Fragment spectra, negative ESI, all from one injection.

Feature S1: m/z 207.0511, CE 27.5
55.0189:28 57.0346:36 59.0139:124[C2H3O2-] 71.0138:90[C3H3O2-] 72.9931:294[C2HO3-] 73.0295:270[C3H5O2-] 75.0087:816[C2H3O3-] 83.0138:78[C4H3O2-] 85.0295:265[C4H5O2-] 88.9882:24 89.0244:112[C3H5O3-] 95.0138:51[C5H3O2-] 99.0091:35 100.0168:20 101.0244:75[C4H5O3-] 113.0246:329[C5H5O3- loss of C2H6O4] 117.0194:40[C4H5O4- loss of C3H6O3] 129.0197:33 131.0349:79[C5H7O4- loss of C2H4O3] 135.0300:999[C4H7O5- loss of C3H4O2] 157.0144:30 207.0508:46[precursor]
Call: The ion is C7H11O7-.

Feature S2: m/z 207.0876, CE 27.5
59.0139:999[C2H3O2-] 71.0139:23 90.9861:25 135.0301:22
Call: C8H15O6-; most likely C8H16O6 as [M-H]-. No structure assigned. Class: Organooxygen compounds.
Chance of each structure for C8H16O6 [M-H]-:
- Eleutheroside C, CCOC1OC(CO)C(O)C(O)C1O: 0.34
- Ethyl beta-d-galactofuranoside, CCOC1OC(C(O)CO)C(O)C1O: 0.05
- 6-ethoxy-2,3,4,5-tetrahydroxyhexanal, CCOCC(O)C(O)C(O)C(O)C=O: 0.04
- not listed: 0.57

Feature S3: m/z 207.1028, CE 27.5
57.0347:12[C3H5O-] 58.0059:5 59.0139:54[C2H3O2-] 71.0139:14[C3H3O2-] 97.0662:6[C6H9O-] 99.0088:24[C4H3O3-] 129.0196:13 147.0300:22 147.0818:12[C10H11O- loss of C2H4O2] 161.0973:35[C11H13O- loss of CH2O2] 163.1129:141[C11H15O- loss of CO2] 179.1076:12[C11H15O2- loss of CO] 207.1029:999[precursor]
Call: The ion is C12H15O3-.

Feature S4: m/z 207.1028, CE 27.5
55.0189:39 57.0344:27 59.0138:751[C2H3O2-] 71.0139:146[C3H3O2-] 80.0268:46 81.0344:151[C5H5O-] 83.0504:106[C5H7O-] 85.0297:28 99.0087:193[C4H3O3-] 101.0249:33 107.0503:82[C7H7O-] 109.0660:999[C7H9O- loss of C5H6O2] 121.0662:80[C8H9O- loss of C4H6O2] 129.0195:109 135.0817:184[C9H11O- loss of C3H4O2] 136.0530:39 147.0298:137 148.0533:188[C9H8O2-•] 161.0977:32 163.0764:156[C10H11O2- loss of C2H4O] 163.1130:364[C11H15O- loss of CO2] 207.1031:440[precursor]
Call: The ion is C12H15O3-.

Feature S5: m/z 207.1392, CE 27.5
53.9691:12 55.0189:75[C3H3O-] 57.0346:57[C3H5O-] 59.0139:587[C2H3O2-] 71.0139:171[C3H3O2-] 75.0086:35 85.0295:19 99.0088:131 101.0244:71 117.0197:17 129.0196:154 135.0465:16 147.0302:211 163.0048:22 164.8947:35 177.0201:29 192.0424:25 207.1393:999[precursor]
Call: The ion is C13H19O2-.

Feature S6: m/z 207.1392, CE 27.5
55.0189:63[C3H3O-] 57.0346:113[C3H5O-] 59.0139:999[C2H3O2-] 71.0139:252[C3H3O2-] 72.9932:44 75.0087:55 99.0087:281 101.0243:57 107.0505:171[C7H7O-] 122.0374:441[C7H6O2-•] 129.0194:239 135.0449:113[C8H7O2- loss of C5H12] 136.0529:105[C8H8O2-•] 137.0607:156[C8H9O2- loss of C5H10] 137.0972:109[C9H13O- loss of C4H6O] 147.0301:362 161.0974:46[C11H13O- loss of C2H6O] 163.1134:196[C11H15O- loss of C2H4O] 164.0480:60 179.1074:158[C11H15O2- loss of C2H4] 189.0915:157 207.1395:935[precursor]
Call: The ion is C13H19O2-.

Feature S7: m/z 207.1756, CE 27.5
57.0346:23 59.0139:246 67.0191:28 69.0347:38[C4H5O-] 71.0140:31 83.0502:536[C5H7O-] 97.0661:32[C6H9O-] 99.0088:85 99.0817:32[C6H11O-] 125.0972:703[C8H13O- loss of C6H10] 127.1132:42[C8H15O- loss of C6H8] 129.0194:38 137.0974:38[C9H13O- loss of C5H10] 147.0297:98 149.0981:23 151.1126:36[C10H15O- loss of C4H8] 165.1284:80[C11H17O- loss of C3H6] 191.1446:47[C13H19O- loss of CH4] 205.1600:111 207.1758:999[precursor]
Call: C14H23O-; most likely C14H24O as [M-H]-. No structure assigned.
Chance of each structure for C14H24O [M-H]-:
- 2,6,10-trimethylundeca-5,9-dien-4-one, CC(C)=CCCC(C)=CC(=O)CC(C)C: 0.15
- 3-methyl-1-(2,6,6-trimethylcyclohex-2-en-1-yl)butan-1-one, CC1=CCCC(C)(C)C1C(=O)CC(C)C: 0.10
- 7,11-dimethyldodeca-6,10-dien-5-one, CCCCC(=O)C=C(C)CCC=C(C)C: 0.10
- 1-(2,6,6-trimethylcyclohex-2-en-1-yl)pentan-1-one, CCCCC(=O)C1C(C)=CCCC1(C)C: 0.06
- not listed: 0.59

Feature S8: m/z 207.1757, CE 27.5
57.0345:793[C3H5O-] 59.0138:229 71.0139:73 97.0658:231[C6H9O-] 99.0090:46 125.0972:439[C8H13O- loss of C6H10] 129.0190:29 133.0662:68 137.0975:187[C9H13O- loss of C5H10] 147.0300:84 149.0972:731[C10H13O- loss of C4H10] 153.1285:66[C10H17O- loss of C4H6] 189.1275:110 189.1645:16 191.1082:133 191.1442:70[C13H19O- loss of CH4] 207.1756:999[precursor]
Call: The ion is C14H23O-.

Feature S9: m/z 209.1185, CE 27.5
59.0139:995[C2H3O2-] 93.0349:20 95.0501:22 121.0296:606[C7H5O2- loss of C5H12O] 123.0822:45[C8H11O- loss of C4H6O2] 165.1285:349[C11H17O- loss of CO2] 209.1187:999[precursor]
Call: The ion is C12H17O3-.

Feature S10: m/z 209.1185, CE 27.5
69.0347:239[C4H5O-] 98.0011:49 121.0296:156[C7H5O2- loss of C5H12O] 123.0817:53[C8H11O- loss of C4H6O2] 149.0977:45[C10H13O- loss of C2H4O2] 163.1131:65[C11H15O- loss of CH2O2] 165.1286:999[C11H17O- loss of CO2] 209.1187:353[precursor]
Call: The ion is C12H17O3-.

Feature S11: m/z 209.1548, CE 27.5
121.0295:122 123.0816:901[C8H11O- loss of C5H10O] 124.0850:21 165.1286:214[C11H17O- loss of C2H4O] 209.1550:999[precursor]
Call: The ion is C13H21O2-.

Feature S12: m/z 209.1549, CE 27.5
107.0504:21 121.0295:71 123.0816:999[C8H11O- loss of C5H10O] 124.0847:26 165.1285:269[C11H17O- loss of C2H4O] 181.1233:44[C11H17O2- loss of C2H4] 209.1541:44[precursor]
Call: The ion is C13H21O2-.

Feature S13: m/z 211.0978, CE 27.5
55.0187:26 57.0345:37 59.0138:214[C2H3O2-] 69.0348:26 83.0505:43[C5H7O-] 95.0505:117[C6H7O-] 97.0659:945[C6H9O-] 99.0454:144[C5H7O2-] 107.0505:61[C7H7O-] 111.0448:26 111.0819:27 113.0610:39[C6H9O2- loss of C5H6O2] 115.0769:39[C6H11O2- loss of C5H4O2] 123.0457:57[C7H7O2- loss of C4H8O2] 149.0973:385[C10H13O- loss of CH2O3] 151.0760:43[C9H11O2- loss of C2H4O2] 162.0987:28 164.9829:142 167.1078:795[C10H15O2- loss of CO2] 211.0978:999[precursor]
Call: C11H15O4-; most likely C11H16O4 as [M-H]-. No structure assigned.
Chance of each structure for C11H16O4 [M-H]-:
- 2,6,11-trioxatricyclo[8.4.0.03,7]tetradecan-5-one, O=C1CC2OC3CCCOC3CCC2O1: 0.19
- 2-ethyl-3-hydroxy-3,7,8,9-tetrahydro-2H-oxecine-4,10-dione, CCC1OC(=O)CCCC=CC(=O)C1O: 0.05
- not listed: 0.76

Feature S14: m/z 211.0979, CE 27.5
57.0345:17 59.0138:194[C2H3O2-] 60.9932:50[CHO3-] 67.0189:55[C4H3O-] 94.0424:46 95.0503:68[C6H7O-] 97.0659:45[C6H9O-] 107.0504:191[C7H7O-] 121.0660:69[C8H9O- loss of C3H6O3] 123.0817:50[C8H11O- loss of C3H4O3] 134.0739:39 139.1130:50[C9H15O- loss of C2O3] 147.0815:35[C10H11O- loss of CH2O2 + H2O] 149.0973:815[C10H13O- loss of CH2O3] 154.0636:19 167.1077:116[C10H15O2- loss of CO2] 167.1441:49 211.0979:999[precursor]
Call: C11H15O4-; most likely C11H16O4 as [M-H]-. No structure assigned.

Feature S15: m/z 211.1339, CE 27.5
93.0708:9[C7H9-] 137.0970:31[C9H13O- loss of C3H6O2] 165.0915:18[C10H13O2- loss of C2H6O] 165.1283:116[C11H17O- loss of CH2O2] 167.1440:112[C11H19O- loss of CO2] 185.1546:15 193.1233:30[C12H17O2- loss of H2O] 211.1340:999[precursor]
Call: The ion is C12H19O3-.

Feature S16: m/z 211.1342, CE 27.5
57.0346:433[C3H5O-] 59.0139:999[C2H3O2-] 97.0661:22 151.1133:117[C10H15O- loss of C2H4O2] 167.1441:279[C11H19O- loss of CO2] 211.1344:405[precursor]
Call: The ion is C12H19O3-.

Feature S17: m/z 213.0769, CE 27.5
57.0345:288[C3H5O-] 59.0138:22 83.0503:35 85.0659:30 93.0346:32 99.0451:914[C5H7O2-] 125.0244:68[C6H5O3- loss of C4H8O2] 125.0972:306[C8H13O- loss of C2O4] 169.0870:871[C9H13O3- loss of CO2] 213.0770:999[precursor]
Call: The ion is C10H13O5-.

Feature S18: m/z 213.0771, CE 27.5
57.0347:170[C3H5O-] 67.0554:131[C5H7-] 73.9327:22 81.0710:200[C6H9-] 83.0504:25 85.0297:33 99.0452:430[C5H7O2-] 109.0660:41[C7H9O-] 111.0456:58[C6H7O2-] 123.0818:33 125.0240:87[C6H5O3- loss of C4H8O2] 125.0609:25 125.0972:196[C8H13O- loss of C2O4] 151.0771:28 169.0873:999[C9H13O3- loss of CO2] 213.0773:402[precursor]
Call: The ion is C10H13O5-.

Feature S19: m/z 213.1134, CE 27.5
59.0138:999[C2H3O2-] 83.0503:28 125.0609:55[C7H9O2- loss of C4H8O2] 195.1023:22 213.1135:303[precursor]
Call: C11H17O4-; most likely C11H18O4 as [M-H]-. No structure assigned.

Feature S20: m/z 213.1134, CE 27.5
59.0139:999[C2H3O2-] 125.0608:35 213.1137:318[precursor]
Call: C11H17O4-; most likely C11H18O4 as [M-H]-. No structure assigned.

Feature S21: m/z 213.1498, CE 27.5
55.0190:22[C3H3O-] 57.0346:116[C3H5O-] 59.0138:86[C2H3O2-] 61.9884:15 83.0504:47[C5H7O-] 92.1082:20 97.0297:13 99.0816:11 141.1287:166[C9H17O- loss of C3H4O2] 165.1284:19 167.1445:176[C11H19O- loss of CH2O2] 169.1600:519[C11H21O- loss of CO2] 177.9031:24 207.7957:12 213.1499:999[precursor]
Call: The ion is C12H21O3-.

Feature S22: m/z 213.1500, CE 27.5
57.0346:11[C3H5O-] 59.0139:93[C2H3O2-] 71.0140:11[C3H3O2-] 71.0503:186[C4H7O-] 83.0503:218[C5H7O-] 85.0303:8 99.0819:14[C6H11O-] 125.0975:21[C8H13O- loss of C4H8O2] 127.1131:14[C8H15O- loss of C4H6O2] 151.1129:19[C10H15O- loss of C2H6O2] 153.1286:103[C10H17O- loss of C2H4O2] 167.1443:20[C11H19O- loss of CH2O2] 169.1600:150[C11H21O- loss of CO2] 195.1394:12[C12H19O2- loss of H2O] 198.1920:9 198.8254:9 213.1500:999[precursor]
Call: The ion is C12H21O3-.

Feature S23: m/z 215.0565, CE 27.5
55.0189:140[C3H3O-] 79.9575:84 80.9651:277 81.0345:108[C5H5O-] 87.0090:71[C3H3O3-] 95.0504:83[C6H7O-] 97.0658:999[C6H9O-] 107.0504:272[C7H7O-] 108.0218:56 109.0659:422[C7H9O-] 115.0405:99[C5H7O3-] 123.0452:487[C7H7O2- loss of C2H4O4] 125.0608:455[C7H9O2- loss of C2H2O4] 126.9530:97 135.0453:428[C8H7O2- loss of CH4O4] 141.0560:190[C7H9O3- loss of C2H2O3] 151.0401:67[C8H7O3- loss of CH2O2 + H2O] 153.0557:112[C8H9O3- loss of CH2O3] 169.0509:176[C8H9O4- loss of CH2O2] 187.0610:156[C8H11O5- loss of CO] 197.0457:230[C9H9O5- loss of H2O] 215.0554:111[precursor]
Call: The ion is C9H11O6-.

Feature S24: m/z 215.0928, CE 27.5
57.0345:410[C3H5O-] 58.0059:32 58.0373:33 59.0140:40[C2H3O2-] 71.0502:39[C4H7O-] 72.9930:56[C2HO3-] 73.0297:69[C3H5O2-] 83.0503:359[C5H7O-] 85.0296:213[C4H5O2-] 85.0660:231[C5H9O-] 93.0349:171[C6H5O-] 95.0503:757[C6H7O-] 97.0659:30 111.0088:134[C5H3O3-] 123.0814:55[C8H11O- loss of C2H4O4] 135.0817:71[C9H11O- loss of CH4O4] 137.0978:33[C9H13O- loss of CH2O4] 141.0934:39 153.0927:363[C9H13O2- loss of CH2O3] 171.1028:548[C9H15O3- loss of CO2] 197.0825:148[C10H13O4- loss of H2O] 215.0931:999[precursor]
Call: C10H15O5-; most likely C10H16O5 as [M-H]-. No structure assigned.

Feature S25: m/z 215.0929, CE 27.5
57.0346:521[C3H5O-] 59.0140:28 69.0346:28 72.9932:56[C2HO3-] 73.0297:23 83.0504:294[C5H7O-] 85.0296:450[C4H5O2-] 85.0660:573[C5H9O-] 95.0507:26 97.0661:111[C6H9O-] 111.0089:405[C5H3O3-] 125.0973:20 127.1127:43[C8H15O- loss of C2O4] 153.0922:375[C9H13O2- loss of CH2O3] 171.1028:973[C9H15O3- loss of CO2] 183.0664:360[C9H11O4- loss of CH4O] 197.0816:58[C10H13O4- loss of H2O] 215.0930:999[precursor]
Call: C10H15O5-; most likely C10H16O5 as [M-H]-. No structure assigned.

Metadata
Species named by the depositors: Illicium henryi
Acquired on: Q Exactive
Study: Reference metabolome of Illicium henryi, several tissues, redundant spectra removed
